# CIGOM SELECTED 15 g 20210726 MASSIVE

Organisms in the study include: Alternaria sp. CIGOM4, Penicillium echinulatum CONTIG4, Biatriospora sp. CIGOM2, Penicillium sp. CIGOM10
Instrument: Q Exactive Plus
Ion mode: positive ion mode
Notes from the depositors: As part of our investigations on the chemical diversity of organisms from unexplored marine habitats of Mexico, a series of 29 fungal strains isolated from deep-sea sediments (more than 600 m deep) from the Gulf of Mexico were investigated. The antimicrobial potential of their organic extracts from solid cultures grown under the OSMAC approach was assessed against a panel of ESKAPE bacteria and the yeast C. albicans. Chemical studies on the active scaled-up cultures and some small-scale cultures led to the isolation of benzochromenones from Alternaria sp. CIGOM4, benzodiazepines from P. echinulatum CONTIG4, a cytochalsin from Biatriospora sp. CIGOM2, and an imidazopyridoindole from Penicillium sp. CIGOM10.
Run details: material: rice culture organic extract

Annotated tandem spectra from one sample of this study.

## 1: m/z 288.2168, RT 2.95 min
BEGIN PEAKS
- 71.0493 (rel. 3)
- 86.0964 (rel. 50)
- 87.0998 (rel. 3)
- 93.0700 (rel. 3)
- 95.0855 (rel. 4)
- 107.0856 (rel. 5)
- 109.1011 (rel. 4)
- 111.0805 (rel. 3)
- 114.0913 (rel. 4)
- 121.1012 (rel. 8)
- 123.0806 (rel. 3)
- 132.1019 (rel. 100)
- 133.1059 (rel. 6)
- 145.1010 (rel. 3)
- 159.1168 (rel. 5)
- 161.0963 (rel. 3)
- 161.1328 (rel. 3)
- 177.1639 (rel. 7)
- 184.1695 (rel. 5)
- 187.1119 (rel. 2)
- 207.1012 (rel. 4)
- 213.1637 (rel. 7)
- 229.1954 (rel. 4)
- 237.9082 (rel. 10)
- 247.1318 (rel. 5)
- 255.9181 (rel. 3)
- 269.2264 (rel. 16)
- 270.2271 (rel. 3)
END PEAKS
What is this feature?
The ion is C15H30NO4+.
Annotated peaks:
86.0964 C5H12N+
95.0855 C7H11+
107.0856 C8H11+
121.1012 C9H13+
132.1019 C6H14NO2+
159.1168 C12H15+
177.1639 C13H21+
184.1695 C11H22NO+

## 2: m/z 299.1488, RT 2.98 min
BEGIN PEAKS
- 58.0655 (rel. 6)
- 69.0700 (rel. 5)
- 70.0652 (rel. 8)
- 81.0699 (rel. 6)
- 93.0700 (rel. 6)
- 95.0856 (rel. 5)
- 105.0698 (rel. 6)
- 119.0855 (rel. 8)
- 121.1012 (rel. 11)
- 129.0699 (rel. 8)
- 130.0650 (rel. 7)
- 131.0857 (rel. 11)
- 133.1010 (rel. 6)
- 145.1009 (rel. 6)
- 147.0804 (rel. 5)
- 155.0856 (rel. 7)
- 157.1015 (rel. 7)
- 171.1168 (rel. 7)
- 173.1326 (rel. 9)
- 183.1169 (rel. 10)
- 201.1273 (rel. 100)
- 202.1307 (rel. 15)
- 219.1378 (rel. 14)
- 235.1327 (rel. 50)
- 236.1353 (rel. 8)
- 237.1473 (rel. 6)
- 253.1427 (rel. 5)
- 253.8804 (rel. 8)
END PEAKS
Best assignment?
C15H23O6+; most likely C15H22O6 as [M+H]+. No structure assigned.
Annotated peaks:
69.0700 C5H9+
81.0699 C6H9+
93.0700 C7H9+
95.0856 C7H11+
105.0698 C8H9+
119.0855 C9H11+
121.1012 C9H13+
129.0699 C10H9+
131.0857 C10H11+
133.1010 C10H13+
145.1009 C11H13+
147.0804 C10H11O+
155.0856 C12H11+
157.1015 C12H13+
171.1168 C13H15+
173.1326 C13H17+
183.1169 C14H15+
201.1273 C14H17O+ (CH6O5 lost)
219.1378 C14H19O2+ (CH4O4 lost)
235.1327 C14H19O3+ (CH2O2 + H2O lost)
253.1427 C14H21O4+ (CH2O2 lost)

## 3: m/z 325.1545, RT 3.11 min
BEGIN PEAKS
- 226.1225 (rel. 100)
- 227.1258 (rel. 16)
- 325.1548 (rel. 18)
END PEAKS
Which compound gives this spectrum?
The ion is C19H21N2O3+.
Annotated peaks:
226.1225 C15H16NO+ (C4H5NO2 lost)
325.1548 C19H21N2O3+ (precursor)

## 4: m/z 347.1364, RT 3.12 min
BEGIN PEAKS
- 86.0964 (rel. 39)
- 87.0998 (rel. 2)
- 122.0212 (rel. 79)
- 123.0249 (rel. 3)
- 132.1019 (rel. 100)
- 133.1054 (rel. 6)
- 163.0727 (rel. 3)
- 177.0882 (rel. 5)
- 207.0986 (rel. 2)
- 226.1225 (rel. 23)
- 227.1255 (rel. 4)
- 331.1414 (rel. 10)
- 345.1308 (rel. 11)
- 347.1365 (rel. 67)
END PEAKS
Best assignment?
The ion is C19H20N2NaO3+. Another ion of the same compound would help confirm this.
Annotated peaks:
86.0964 C5H12N+
122.0212 C4H5NNaO2+
132.1019 C6H14NO2+
177.0882 C9H14NaO2+
226.1225 C15H16NO+

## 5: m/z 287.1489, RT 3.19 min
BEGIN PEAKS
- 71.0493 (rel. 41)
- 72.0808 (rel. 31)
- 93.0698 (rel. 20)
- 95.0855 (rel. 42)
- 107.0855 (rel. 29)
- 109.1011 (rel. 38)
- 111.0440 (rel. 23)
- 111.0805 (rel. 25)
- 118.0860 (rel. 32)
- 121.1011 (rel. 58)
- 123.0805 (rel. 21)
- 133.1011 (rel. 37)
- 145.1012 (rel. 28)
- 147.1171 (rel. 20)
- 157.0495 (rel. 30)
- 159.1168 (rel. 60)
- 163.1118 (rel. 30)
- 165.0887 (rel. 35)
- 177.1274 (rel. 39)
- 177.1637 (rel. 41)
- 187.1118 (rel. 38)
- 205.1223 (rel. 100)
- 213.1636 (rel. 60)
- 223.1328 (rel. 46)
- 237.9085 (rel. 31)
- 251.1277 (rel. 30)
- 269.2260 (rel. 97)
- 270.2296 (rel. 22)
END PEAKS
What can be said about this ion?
The ion is C14H23O6+.
Annotated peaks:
71.0493 C4H7O+
93.0698 C7H9+
95.0855 C7H11+
107.0855 C8H11+
109.1011 C8H13+
111.0440 C6H7O2+
111.0805 C7H11O+
121.1011 C9H13+
123.0805 C8H11O+
133.1011 C10H13+
145.1012 C11H13+
147.1171 C11H15+
157.0495 C7H9O4+
159.1168 C12H15+
163.1118 C11H15O+
177.1274 C12H17O+
187.1118 C13H15O+
205.1223 C13H17O2+ (CH6O4 lost)
223.1328 C13H19O3+ (CH2O2 + H2O lost)
251.1277 C14H19O4+ (2 H2O lost)

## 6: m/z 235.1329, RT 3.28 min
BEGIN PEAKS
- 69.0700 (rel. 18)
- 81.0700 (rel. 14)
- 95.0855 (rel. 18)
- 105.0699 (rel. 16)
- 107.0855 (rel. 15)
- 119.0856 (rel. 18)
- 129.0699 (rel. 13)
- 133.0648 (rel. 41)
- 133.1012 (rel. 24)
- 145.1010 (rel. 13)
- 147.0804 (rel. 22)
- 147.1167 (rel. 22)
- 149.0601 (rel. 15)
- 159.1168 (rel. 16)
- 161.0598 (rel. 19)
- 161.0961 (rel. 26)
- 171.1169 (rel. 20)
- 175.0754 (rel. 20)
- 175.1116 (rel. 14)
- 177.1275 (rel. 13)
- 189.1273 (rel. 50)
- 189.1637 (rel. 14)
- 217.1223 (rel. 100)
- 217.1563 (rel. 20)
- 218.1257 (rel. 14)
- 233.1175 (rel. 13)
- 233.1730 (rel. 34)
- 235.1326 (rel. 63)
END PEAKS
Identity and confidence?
The ion is C14H19O3+.
Annotated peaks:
69.0700 C5H9+
81.0700 C6H9+
95.0855 C7H11+
105.0699 C8H9+
107.0855 C8H11+
119.0856 C9H11+
129.0699 C10H9+
133.0648 C9H9O+
133.1012 C10H13+
145.1010 C11H13+ (C3H6O3 lost)
147.0804 C10H11O+ (C4H8O2 lost)
147.1167 C11H15+ (C3H4O3 lost)
149.0601 C9H9O2+ (C5H10O lost)
159.1168 C12H15+ (C2H4O3 lost)
161.0598 C10H9O2+ (C4H10O lost)
161.0961 C11H13O+ (C3H6O2 lost)
171.1169 C13H15+ (CH2O2 + H2O lost)
175.0754 C11H11O2+ (C3H8O lost)
175.1116 C12H15O+ (C2H4O2 lost)
177.1275 C12H17O+ (C2H2O2 lost)
189.1273 C13H17O+ (CH2O2 lost)
217.1223 C14H17O2+ (H2O lost)
235.1326 C14H19O3+ (precursor)

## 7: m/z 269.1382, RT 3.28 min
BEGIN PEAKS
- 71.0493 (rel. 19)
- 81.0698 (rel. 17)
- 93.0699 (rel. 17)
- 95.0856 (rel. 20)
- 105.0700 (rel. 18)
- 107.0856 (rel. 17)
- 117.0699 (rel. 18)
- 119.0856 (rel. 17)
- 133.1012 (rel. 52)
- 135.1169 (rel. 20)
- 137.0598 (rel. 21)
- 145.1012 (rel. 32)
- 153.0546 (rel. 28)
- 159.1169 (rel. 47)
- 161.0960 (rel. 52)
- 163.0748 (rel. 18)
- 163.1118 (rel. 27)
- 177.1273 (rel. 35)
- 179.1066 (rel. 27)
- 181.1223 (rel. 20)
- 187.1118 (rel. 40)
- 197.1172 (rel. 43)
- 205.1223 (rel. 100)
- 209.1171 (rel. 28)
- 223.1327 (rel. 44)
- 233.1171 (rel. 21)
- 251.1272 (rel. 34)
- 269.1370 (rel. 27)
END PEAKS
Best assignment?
The ion is C14H21O5+.
Annotated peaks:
71.0493 C4H7O+
81.0698 C6H9+
93.0699 C7H9+
95.0856 C7H11+
105.0700 C8H9+
107.0856 C8H11+
117.0699 C9H9+
119.0856 C9H11+
133.1012 C10H13+
135.1169 C10H15+
137.0598 C8H9O2+
145.1012 C11H13+
153.0546 C8H9O3+
159.1169 C12H15+
161.0960 C11H13O+
163.0748 C10H11O2+
163.1118 C11H15O+
177.1273 C12H17O+ (C2H4O4 lost)
179.1066 C11H15O2+ (C3H6O3 lost)
181.1223 C11H17O2+ (C3H4O3 lost)
187.1118 C13H15O+ (CH6O4 lost)
197.1172 C11H17O3+ (C3H4O2 lost)
205.1223 C13H17O2+ (CH2O2 + H2O lost)
209.1171 C12H17O3+ (C2H4O2 lost)
223.1327 C13H19O3+ (CH2O2 lost)
233.1171 C14H17O3+ (2 H2O lost)
251.1272 C14H19O4+ (H2O lost)
269.1370 C14H21O5+ (precursor)

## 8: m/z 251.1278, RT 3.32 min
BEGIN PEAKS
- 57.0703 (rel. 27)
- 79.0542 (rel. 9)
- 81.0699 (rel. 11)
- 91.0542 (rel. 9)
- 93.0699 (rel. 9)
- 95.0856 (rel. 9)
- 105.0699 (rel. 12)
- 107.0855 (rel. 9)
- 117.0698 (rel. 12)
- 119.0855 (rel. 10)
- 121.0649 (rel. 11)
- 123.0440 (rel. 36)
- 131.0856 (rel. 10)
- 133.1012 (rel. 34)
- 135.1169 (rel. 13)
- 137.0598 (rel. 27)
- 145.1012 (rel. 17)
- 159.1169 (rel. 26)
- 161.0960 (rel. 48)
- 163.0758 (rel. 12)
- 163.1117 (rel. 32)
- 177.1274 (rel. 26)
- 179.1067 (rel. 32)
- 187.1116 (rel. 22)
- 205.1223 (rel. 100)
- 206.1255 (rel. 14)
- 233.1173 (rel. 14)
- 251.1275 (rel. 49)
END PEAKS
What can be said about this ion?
The ion is C14H19O4+. Possibly an in-source product of 7.
Annotated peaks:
57.0703 C4H9+
79.0542 C6H7+
81.0699 C6H9+
91.0542 C7H7+
93.0699 C7H9+
95.0856 C7H11+
105.0699 C8H9+
107.0855 C8H11+
117.0698 C9H9+
119.0855 C9H11+
121.0649 C8H9O+
123.0440 C7H7O2+
131.0856 C10H11+
133.1012 C10H13+
135.1169 C10H15+
137.0598 C8H9O2+
145.1012 C11H13+
159.1169 C12H15+ (C2H4O4 lost)
161.0960 C11H13O+ (C3H6O3 lost)
163.0758 C10H11O2+ (C4H8O2 lost)
163.1117 C11H15O+ (C3H4O3 lost)
177.1274 C12H17O+ (C2H2O3 lost)
179.1067 C11H15O2+ (C3H4O2 lost)
187.1116 C13H15O+ (CH2O2 + H2O lost)
205.1223 C13H17O2+ (CH2O2 lost)
233.1173 C14H17O3+ (H2O lost)
251.1275 C14H19O4+ (precursor)

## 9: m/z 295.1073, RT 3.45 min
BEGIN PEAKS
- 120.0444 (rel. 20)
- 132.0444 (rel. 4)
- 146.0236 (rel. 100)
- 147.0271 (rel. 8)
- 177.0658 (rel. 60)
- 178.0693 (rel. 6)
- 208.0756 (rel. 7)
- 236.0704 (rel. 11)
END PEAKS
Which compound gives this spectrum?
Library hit: cyclopenin; C17H14N2O3; [M+H]+; c1cccc(C2OC23C(=O)Nc2ccccc2C(=O)N3C)c1.
Annotated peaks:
120.0444 C7H6NO+
132.0444 C8H6NO+
177.0658 C9H9N2O2+
208.0756 C14H10NO+ (C3H5NO2 lost)
236.0704 C15H10NO2+ (C2H5NO lost)

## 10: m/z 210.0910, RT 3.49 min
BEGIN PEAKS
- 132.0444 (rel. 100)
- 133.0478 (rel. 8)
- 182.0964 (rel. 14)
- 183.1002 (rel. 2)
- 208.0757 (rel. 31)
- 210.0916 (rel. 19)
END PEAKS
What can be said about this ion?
The ion is C14H12NO+.
Annotated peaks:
132.0444 C8H6NO+ (C6H6 lost)
182.0964 C13H12N+ (CO lost)
210.0916 C14H12NO+ (precursor)

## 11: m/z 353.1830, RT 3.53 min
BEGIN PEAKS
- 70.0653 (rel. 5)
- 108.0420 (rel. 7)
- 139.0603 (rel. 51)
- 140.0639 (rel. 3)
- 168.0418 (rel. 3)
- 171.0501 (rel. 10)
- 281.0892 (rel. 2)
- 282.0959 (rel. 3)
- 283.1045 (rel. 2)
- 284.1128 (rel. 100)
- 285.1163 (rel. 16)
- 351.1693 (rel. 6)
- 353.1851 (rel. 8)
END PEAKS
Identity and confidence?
C19H26N2NaO3+; most likely C19H26N2O3 as [M+Na]+. No structure assigned.
Annotated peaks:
70.0653 C4H8N+
108.0420 C4H7NNaO+
284.1128 C14H17N2NaO3+•
353.1851 C19H26N2NaO3+ (precursor)

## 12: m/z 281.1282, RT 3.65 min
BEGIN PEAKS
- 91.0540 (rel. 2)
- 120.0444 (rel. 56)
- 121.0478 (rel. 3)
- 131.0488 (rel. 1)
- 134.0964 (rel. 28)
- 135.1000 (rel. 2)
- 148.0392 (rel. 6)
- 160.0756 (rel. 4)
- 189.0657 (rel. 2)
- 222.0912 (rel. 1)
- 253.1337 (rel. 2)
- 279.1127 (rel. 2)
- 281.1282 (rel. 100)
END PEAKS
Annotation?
Neutral formula C17H16N2O2 ([M+H]+); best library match cyclopeptine, SMILES CN1C(=O)c2ccccc2NC(=O)C1Cc1ccccc1.
Annotated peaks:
91.0540 C7H7+ benzyl/tropylium
120.0444 C7H6NO+
131.0488 C9H7O+
134.0964 C9H12N+
148.0392 C8H6NO2+
160.0756 C10H10NO+
189.0657 C10H9N2O2+ (*C1C(=O)Nc2ccccc2C(=O)N1C)
222.0912 C15H12NO+ (C2H5NO lost)
253.1337 C16H17N2O+ (CO lost)
281.1282 C17H17N2O2+ (precursor)

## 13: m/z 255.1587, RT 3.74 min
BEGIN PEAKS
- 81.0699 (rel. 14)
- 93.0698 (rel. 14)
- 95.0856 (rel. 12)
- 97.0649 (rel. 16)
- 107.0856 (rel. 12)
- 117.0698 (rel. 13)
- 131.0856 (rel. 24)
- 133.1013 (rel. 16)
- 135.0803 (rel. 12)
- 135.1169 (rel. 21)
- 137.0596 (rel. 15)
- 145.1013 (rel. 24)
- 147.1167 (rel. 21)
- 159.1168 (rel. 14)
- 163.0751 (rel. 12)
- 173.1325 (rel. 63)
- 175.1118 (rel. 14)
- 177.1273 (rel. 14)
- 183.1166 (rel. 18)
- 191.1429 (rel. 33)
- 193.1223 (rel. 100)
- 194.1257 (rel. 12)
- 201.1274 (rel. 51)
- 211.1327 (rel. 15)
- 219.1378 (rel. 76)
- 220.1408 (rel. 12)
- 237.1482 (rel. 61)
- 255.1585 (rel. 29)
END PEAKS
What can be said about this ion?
C14H23O4+; most likely C14H22O4 as [M+H]+. No structure assigned.
Annotated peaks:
81.0699 C6H9+
93.0698 C7H9+
95.0856 C7H11+
97.0649 C6H9O+
107.0856 C8H11+
117.0698 C9H9+
131.0856 C10H11+
133.1013 C10H13+
135.0803 C9H11O+
135.1169 C10H15+
137.0596 C8H9O2+
145.1013 C11H13+
147.1167 C11H15+
159.1168 C12H15+ (C2H8O4 lost)
173.1325 C13H17+ (CH6O4 lost)
175.1118 C12H15O+ (C2H8O3 lost)
177.1273 C12H17O+ (C2H6O3 lost)
183.1166 C14H15+ (H8O4 lost)
191.1429 C13H19O+ (CH2O2 + H2O lost)
193.1223 C12H17O2+ (C2H6O2 lost)
201.1274 C14H17O+ (3 H2O lost)
211.1327 C12H19O3+ (C2H4O lost)
219.1378 C14H19O2+ (2 H2O lost)
237.1482 C14H21O3+ (H2O lost)
255.1585 C14H23O4+ (precursor)
Ranked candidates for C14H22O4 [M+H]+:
Palitantin, CCCC=CC=CC1CC(O)C(O)C(=O)C1CO: 39%
something else: 61%

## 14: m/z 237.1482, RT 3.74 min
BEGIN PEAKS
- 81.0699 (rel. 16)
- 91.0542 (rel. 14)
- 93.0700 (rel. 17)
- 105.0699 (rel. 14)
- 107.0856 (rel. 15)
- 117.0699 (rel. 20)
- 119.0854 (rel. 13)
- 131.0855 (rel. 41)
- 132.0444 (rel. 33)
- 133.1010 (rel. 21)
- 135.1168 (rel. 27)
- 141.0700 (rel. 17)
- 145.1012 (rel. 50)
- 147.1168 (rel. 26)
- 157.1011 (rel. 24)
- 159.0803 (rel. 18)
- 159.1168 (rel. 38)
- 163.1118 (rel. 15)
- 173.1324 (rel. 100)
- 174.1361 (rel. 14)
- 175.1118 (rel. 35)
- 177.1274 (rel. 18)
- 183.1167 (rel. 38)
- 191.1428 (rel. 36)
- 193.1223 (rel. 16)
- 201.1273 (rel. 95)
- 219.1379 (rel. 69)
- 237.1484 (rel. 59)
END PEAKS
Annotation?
The ion is C14H21O3+. Co-elutes with 13, which gives this ion as a fragment: possibly formed in the source.
Annotated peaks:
81.0699 C6H9+
91.0542 C7H7+
93.0700 C7H9+
105.0699 C8H9+
107.0856 C8H11+
117.0699 C9H9+
119.0854 C9H11+
131.0855 C10H11+
133.1010 C10H13+
135.1168 C10H15+
141.0700 C11H9+ (C3H12O3 lost)
145.1012 C11H13+ (C3H8O3 lost)
147.1168 C11H15+ (C3H6O3 lost)
157.1011 C12H13+ (C2H8O3 lost)
159.0803 C11H11O+ (C3H10O2 lost)
159.1168 C12H15+ (C2H6O3 lost)
163.1118 C11H15O+ (C3H6O2 lost)
173.1324 C13H17+ (CH2O2 + H2O lost)
175.1118 C12H15O+ (C2H6O2 lost)
177.1274 C12H17O+ (C2H4O2 lost)
183.1167 C14H15+ (3 H2O lost)
191.1428 C13H19O+ (CH2O2 lost)
193.1223 C12H17O2+ (C2H4O lost)
201.1273 C14H17O+ (2 H2O lost)
219.1379 C14H19O2+ (H2O lost)
237.1484 C14H21O3+ (precursor)

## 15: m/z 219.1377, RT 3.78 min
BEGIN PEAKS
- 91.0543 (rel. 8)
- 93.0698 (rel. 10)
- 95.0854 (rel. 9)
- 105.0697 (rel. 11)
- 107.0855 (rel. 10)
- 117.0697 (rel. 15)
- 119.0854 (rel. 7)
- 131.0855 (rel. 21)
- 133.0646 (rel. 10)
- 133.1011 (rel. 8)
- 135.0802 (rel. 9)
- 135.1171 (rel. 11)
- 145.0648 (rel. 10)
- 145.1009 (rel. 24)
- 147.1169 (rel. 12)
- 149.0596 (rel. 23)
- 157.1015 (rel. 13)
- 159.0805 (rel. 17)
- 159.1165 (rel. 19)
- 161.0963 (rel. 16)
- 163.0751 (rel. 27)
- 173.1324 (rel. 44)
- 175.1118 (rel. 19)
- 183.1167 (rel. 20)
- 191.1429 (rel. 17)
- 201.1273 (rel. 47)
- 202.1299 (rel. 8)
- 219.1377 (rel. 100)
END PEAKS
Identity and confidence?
The ion is C14H19O2+. Possibly an in-source product of 13.
Annotated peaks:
91.0543 C7H7+
93.0698 C7H9+
95.0854 C7H11+
105.0697 C8H9+
107.0855 C8H11+
117.0697 C9H9+
119.0854 C9H11+
131.0855 C10H11+ (C4H8O2 lost)
133.0646 C9H9O+ (C5H10O lost)
133.1011 C10H13+ (C4H6O2 lost)
135.0802 C9H11O+ (C5H8O lost)
135.1171 C10H15+ (C4H4O2 lost)
145.0648 C10H9O+ (C4H10O lost)
145.1009 C11H13+ (C3H6O2 lost)
147.1169 C11H15+ (C3H4O2 lost)
149.0596 C9H9O2+ (C5H10 lost)
157.1015 C12H13+ (C2H6O2 lost)
159.0805 C11H11O+ (C3H8O lost)
159.1165 C12H15+ (C2H4O2 lost)
161.0963 C11H13O+ (C3H6O lost)
163.0751 C10H11O2+ (C4H8 lost)
173.1324 C13H17+ (CH2O2 lost)
175.1118 C12H15O+ (C2H4O lost)
183.1167 C14H15+ (2 H2O lost)
191.1429 C13H19O+ (CO lost)
201.1273 C14H17O+ (H2O lost)
219.1377 C14H19O2+ (precursor)

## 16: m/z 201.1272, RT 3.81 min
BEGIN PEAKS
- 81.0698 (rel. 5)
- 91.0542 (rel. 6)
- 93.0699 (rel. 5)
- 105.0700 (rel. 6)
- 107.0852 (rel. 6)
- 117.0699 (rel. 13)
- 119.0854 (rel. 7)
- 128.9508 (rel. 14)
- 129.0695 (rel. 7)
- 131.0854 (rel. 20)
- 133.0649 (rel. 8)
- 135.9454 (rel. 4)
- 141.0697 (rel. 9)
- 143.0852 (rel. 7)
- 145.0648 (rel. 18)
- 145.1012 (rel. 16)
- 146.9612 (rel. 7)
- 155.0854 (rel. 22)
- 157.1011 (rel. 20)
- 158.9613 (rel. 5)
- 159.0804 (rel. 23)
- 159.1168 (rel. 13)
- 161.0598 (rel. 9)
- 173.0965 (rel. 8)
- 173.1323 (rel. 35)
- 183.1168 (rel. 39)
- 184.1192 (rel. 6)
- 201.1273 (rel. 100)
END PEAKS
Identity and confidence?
The ion is C14H17O+. Possibly an in-source product of 15.
Annotated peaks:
81.0698 C6H9+
91.0542 C7H7+
93.0699 C7H9+
105.0700 C8H9+ (C6H8O lost)
107.0852 C8H11+ (C6H6O lost)
117.0699 C9H9+ (C5H8O lost)
119.0854 C9H11+ (C5H6O lost)
129.0695 C10H9+ (C4H8O lost)
131.0854 C10H11+ (C4H6O lost)
133.0649 C9H9O+ (C5H8 lost)
141.0697 C11H9+ (C3H8O lost)
143.0852 C11H11+ (C3H6O lost)
145.0648 C10H9O+ (C4H8 lost)
145.1012 C11H13+ (C3H4O lost)
155.0854 C12H11+ (C2H6O lost)
157.1011 C12H13+ (C2H4O lost)
159.0804 C11H11O+ (C3H6 lost)
159.1168 C12H15+ (C2H2O lost)
173.0965 C12H13O+ (C2H4 lost)
173.1323 C13H17+ (CO lost)
183.1168 C14H15+ (H2O lost)
201.1273 C14H17O+ (precursor)

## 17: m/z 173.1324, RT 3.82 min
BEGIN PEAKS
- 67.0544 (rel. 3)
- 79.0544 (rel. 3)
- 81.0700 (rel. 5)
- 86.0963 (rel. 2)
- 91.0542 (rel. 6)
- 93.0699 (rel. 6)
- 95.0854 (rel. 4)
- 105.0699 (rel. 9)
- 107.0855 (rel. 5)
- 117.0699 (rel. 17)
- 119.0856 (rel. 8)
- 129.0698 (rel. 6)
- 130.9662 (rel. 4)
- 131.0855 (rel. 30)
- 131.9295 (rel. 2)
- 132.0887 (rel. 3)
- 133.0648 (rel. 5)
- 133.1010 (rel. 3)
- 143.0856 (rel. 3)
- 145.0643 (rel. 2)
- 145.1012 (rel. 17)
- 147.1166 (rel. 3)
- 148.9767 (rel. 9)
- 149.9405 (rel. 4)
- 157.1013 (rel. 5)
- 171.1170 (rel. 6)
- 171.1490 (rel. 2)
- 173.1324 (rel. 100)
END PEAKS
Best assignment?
The ion is C13H17+.
Annotated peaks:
67.0544 C5H7+
79.0544 C6H7+ (C7H10 lost)
81.0700 C6H9+ (C7H8 lost)
91.0542 C7H7+ (C6H10 lost)
93.0699 C7H9+ (C6H8 lost)
95.0854 C7H11+ (C6H6 lost)
105.0699 C8H9+ (C5H8 lost)
107.0855 C8H11+ (C5H6 lost)
117.0699 C9H9+ (C4H8 lost)
119.0856 C9H11+ (C4H6 lost)
129.0698 C10H9+ (C3H8 lost)
131.0855 C10H11+ (C3H6 lost)
133.1010 C10H13+ (C3H4 lost)
143.0856 C11H11+ (C2H6 lost)
145.1012 C11H13+ (C2H4 lost)
147.1166 C11H15+ (C2H2 lost)
157.1013 C12H13+ (CH4 lost)
173.1324 C13H17+ (precursor)
Ranked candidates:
1,1,6-Trimethyl-1,2-dihydronaphthalene, Cc1ccc2c(c1)C=CCC2(C)C as [M+H]+: 19%
4,6,7-trimethyl-1,2,3,4-tetrahydronaphthalen-1-ol, Cc1cc2c(cc1C)C(O)CCC2C as [M+H-H2O]+: 9%
2,2,4,7-tetramethyl-1,3-dihydroinden-1-ol, Cc1ccc(C)c2c1CC(C)(C)C2O as [M+H-H2O]+: 5%
something else: 67%

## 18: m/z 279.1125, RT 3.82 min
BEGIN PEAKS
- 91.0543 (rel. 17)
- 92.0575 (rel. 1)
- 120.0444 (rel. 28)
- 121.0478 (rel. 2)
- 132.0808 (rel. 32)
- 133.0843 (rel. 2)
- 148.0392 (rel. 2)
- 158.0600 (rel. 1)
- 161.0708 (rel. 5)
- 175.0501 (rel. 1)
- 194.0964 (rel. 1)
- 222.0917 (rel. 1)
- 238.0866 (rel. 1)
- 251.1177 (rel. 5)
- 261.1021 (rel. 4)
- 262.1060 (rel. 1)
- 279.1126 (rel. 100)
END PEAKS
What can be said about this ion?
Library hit: 3-benzylidene-4-methyl-1H-1,4-benzodiazepine-2,5-dione; C17H14N2O2; [M+H]+; O=C1Nc2ccccc2C(=O)N(C)C1=Cc1ccccc1.
Annotated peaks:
91.0543 C7H7+ benzyl/tropylium
120.0444 C7H6NO+
132.0808 C9H10N+
148.0392 C8H6NO2+
158.0600 C10H8NO+
161.0708 C9H9N2O+
175.0501 C9H7N2O2+
194.0964 C14H12N+ (C3H3NO2 lost)
222.0917 C15H12NO+ (C2H3NO lost)
238.0866 C15H12NO2+ (C2H3N lost)
251.1177 C16H15N2O+ (CO lost)
261.1021 C17H13N2O+ (H2O lost)
279.1126 C17H15N2O2+ (precursor)

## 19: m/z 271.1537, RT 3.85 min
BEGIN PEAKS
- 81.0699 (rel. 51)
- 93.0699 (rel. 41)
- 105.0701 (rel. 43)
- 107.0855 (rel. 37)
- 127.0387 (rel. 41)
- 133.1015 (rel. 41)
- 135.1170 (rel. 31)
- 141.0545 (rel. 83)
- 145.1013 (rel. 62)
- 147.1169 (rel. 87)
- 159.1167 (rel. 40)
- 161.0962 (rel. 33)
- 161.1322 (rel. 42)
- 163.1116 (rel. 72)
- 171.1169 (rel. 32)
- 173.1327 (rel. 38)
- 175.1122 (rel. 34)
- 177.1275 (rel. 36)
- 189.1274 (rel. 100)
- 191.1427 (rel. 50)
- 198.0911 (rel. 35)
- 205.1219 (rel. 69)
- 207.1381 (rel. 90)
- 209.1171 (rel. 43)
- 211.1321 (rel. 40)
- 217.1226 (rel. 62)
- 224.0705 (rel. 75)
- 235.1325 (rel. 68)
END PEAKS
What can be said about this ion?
C14H23O5+; most likely C14H22O5 as [M+H]+. No structure assigned.
Annotated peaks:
81.0699 C6H9+
93.0699 C7H9+
105.0701 C8H9+
107.0855 C8H11+
127.0387 C6H7O3+
133.1015 C10H13+
135.1170 C10H15+
141.0545 C7H9O3+
145.1013 C11H13+
147.1169 C11H15+
159.1167 C12H15+
161.0962 C11H13O+
161.1322 C12H17+
163.1116 C11H15O+
171.1169 C13H15+
173.1327 C13H17+ (CH6O5 lost)
175.1122 C12H15O+ (C2H8O4 lost)
177.1275 C12H17O+ (C2H6O4 lost)
189.1274 C13H17O+ (CH6O4 lost)
191.1427 C13H19O+ (CH4O4 lost)
205.1219 C13H17O2+ (CH6O3 lost)
207.1381 C13H19O2+ (CH2O2 + H2O lost)
209.1171 C12H17O3+ (C2H6O2 lost)
211.1321 C12H19O3+ (C2H4O2 lost)
217.1226 C14H17O2+ (3 H2O lost)
235.1325 C14H19O3+ (2 H2O lost)

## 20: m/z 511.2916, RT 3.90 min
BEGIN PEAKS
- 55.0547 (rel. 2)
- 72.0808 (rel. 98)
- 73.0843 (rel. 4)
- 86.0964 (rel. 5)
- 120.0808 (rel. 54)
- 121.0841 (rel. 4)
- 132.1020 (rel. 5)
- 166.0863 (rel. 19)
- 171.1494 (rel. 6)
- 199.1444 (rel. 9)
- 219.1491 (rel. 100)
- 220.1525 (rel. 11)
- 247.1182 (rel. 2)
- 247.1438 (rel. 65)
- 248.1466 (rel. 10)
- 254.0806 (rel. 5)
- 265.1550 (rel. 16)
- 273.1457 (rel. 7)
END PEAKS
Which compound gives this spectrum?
The ion is C28H39N4O5+.
Annotated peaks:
72.0808 C4H10N+
86.0964 C5H12N+
120.0808 C8H10N+
132.1020 C6H14NO2+
166.0863 C9H12NO2+
171.1494 C9H19N2O+
199.1444 C10H19N2O2+
219.1491 C13H19N2O+
247.1438 C14H19N2O2+
254.0806 C15H12NO3+
265.1550 C14H21N2O3+
